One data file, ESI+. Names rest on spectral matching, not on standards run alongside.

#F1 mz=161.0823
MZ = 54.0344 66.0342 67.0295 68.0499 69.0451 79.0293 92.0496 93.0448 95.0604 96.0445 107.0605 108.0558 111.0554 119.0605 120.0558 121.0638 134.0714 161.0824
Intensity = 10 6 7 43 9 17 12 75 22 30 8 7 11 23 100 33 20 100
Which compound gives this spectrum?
Composition C8H9N4+; not identified further. Retention time: 33 s.
Assigned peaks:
- 54.0344 C3H4N+ (loss of C5H5N3)
- 66.0342 C4H4N+ (loss of C4H5N3)
- 67.0295 C3H3N2+ (loss of C5H6N2)
- 68.0499 C4H6N+ (loss of C4H3N3)
- 69.0451 C3H5N2+ (loss of C5H4N2)
- 79.0293 C4H3N2+ (loss of C4H6N2)
- 92.0496 C6H6N+ (loss of C2H3N3)
- 93.0448 C5H5N2+ (loss of C3H4N2)
- 95.0604 C5H7N2+ (loss of C3H2N2)
- 107.0605 C6H7N2+ (loss of C2H2N2)
- 108.0558 C5H6N3+ (loss of C3H3N)
- 119.0605 C7H7N2+ (loss of CH2N2)
- 120.0558 C6H6N3+ (loss of C2H3N)
- 121.0638 C6H7N3+•
- 134.0714 C7H8N3+ (loss of HCN)
- 161.0824 precursor

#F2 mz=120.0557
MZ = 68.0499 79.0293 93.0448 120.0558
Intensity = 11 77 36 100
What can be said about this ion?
Composition C6H6N3+; not identified further. Retention time: 33 s.
Assigned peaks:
- 79.0293 C4H3N2+ (loss of C2H3N)
- 93.0448 C5H5N2+ (loss of HCN)
- 120.0558 precursor

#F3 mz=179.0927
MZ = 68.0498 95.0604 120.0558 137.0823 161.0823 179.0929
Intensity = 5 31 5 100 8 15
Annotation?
Composition C8H11N4O+; not identified further. Retention time: 34 s.
Assigned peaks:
- 68.0498 C4H6N+ (loss of C4H5N3O)
- 95.0604 C5H7N2+ (loss of C3H4N2O)
- 120.0558 C6H6N3+ (loss of C2H5NO)
- 137.0823 C6H9N4+ (loss of C2H2O)
- 161.0823 C8H9N4+ (loss of H2O)
- 179.0929 precursor

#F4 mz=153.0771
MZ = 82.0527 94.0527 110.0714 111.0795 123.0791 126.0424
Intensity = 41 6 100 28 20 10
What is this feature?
Composition C6H9N4O+; not identified further. Retention time: 38 s.
Assigned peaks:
- 110.0714 C5H8N3+ (loss of HNCO)

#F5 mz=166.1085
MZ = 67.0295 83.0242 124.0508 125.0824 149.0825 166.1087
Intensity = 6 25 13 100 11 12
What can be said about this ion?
Composition C7H12N5+; not identified further. Retention time: 43 s.
Assigned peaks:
- 67.0295 C3H3N2+ (loss of C4H9N3)
- 125.0824 C5H9N4+ (loss of C2H3N)
- 149.0825 C7H9N4+ (loss of NH3)
- 166.1087 precursor

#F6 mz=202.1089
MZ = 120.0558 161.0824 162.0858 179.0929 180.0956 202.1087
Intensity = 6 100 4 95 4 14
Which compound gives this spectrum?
Composition C10H12N5+; not identified further. Retention time: 45 s.
Assigned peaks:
- 120.0558 C6H6N3+ (loss of C4H6N2)
- 161.0824 C8H9N4+ (loss of C2H3N)
- 202.1087 precursor

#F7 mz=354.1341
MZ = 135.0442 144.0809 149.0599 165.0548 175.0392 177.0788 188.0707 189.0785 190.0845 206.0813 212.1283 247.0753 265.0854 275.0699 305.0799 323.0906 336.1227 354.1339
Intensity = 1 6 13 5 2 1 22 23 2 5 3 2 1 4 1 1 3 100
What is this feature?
[M+H]+ of Protopine (C20H19NO5); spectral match. C1C(=O)c2cc3c(cc2CCN(C)Cc2c1ccc1c2OCO1)OCO3 Alternative with the same formula: 3-methyl-8,10,20,22-tetraoxa-3-azapentacyclo[15.7.0.0,.0,.0,]tetracosa-1(17),5,7(11),12,18,23-hexaen-14-one (CN1Cc2cc3c(cc2CCC(=O)c2cc4c(cc2C1)OCO4)OCO3). Retention time: 49 s.
Assigned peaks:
- 135.0442 C8H7O2+
- 144.0809 C10H10N+
- 149.0599 C9H9O2+
- 165.0548 C9H9O3+ (loss of C11H11NO2)
- 175.0392 C10H7O3+ (loss of C10H13NO2)
- 188.0707 C11H10NO2+ (loss of C9H10O3)
- 189.0785 C11H11NO2+•
- 206.0813 C11H12NO3+ (loss of C9H8O2)
- 247.0753 C17H11O2+ (loss of C3H9NO3)
- 265.0854 C17H13O3+ (loss of C3H7NO2)
- 275.0699 C18H11O3+ (loss of C2H9NO2)
- 305.0799 C19H13O4+ (loss of CH7NO)
- 323.0906 C19H15O5+ (loss of CH5N)
- 336.1227 C20H18NO4+ (loss of H2O)
- 354.1339 precursor

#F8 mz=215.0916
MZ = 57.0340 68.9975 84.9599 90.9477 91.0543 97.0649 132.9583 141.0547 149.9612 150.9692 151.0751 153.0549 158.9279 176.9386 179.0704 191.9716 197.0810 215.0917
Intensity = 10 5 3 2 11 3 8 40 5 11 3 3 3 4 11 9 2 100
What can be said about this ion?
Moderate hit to annularin C, CCC(O)c1oc(=O)cc(OC)c1CO; C10H14O5 as [M+H]+. The formula is firmer than the structure. Class: Pyrans. Retention time: 50 s.
Assigned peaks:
- 57.0340 C3H5O+ (loss of C7H10O4)
- 68.9975 C3HO2+ (loss of C7H14O3)
- 91.0543 C7H7+ (loss of C3H8O5)
- 97.0649 C6H9O+ (loss of C4H6O4)
- 141.0547 C7H9O3+ (loss of C3H6O2)
- 151.0751 C9H11O2+ (loss of CH2O2 + H2O)
- 153.0549 C8H9O3+ (loss of C2H6O2)
- 179.0704 C10H11O3+ (loss of 2 H2O)
- 197.0810 C10H13O4+ (loss of H2O)
- 215.0917 precursor

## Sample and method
Acquired on: Q-Exactive plus
This injection: run type: standard; dose: concentration level 2; material: NIH standard mixture; method: MS1 resolution 17K, TOP4
Dataset: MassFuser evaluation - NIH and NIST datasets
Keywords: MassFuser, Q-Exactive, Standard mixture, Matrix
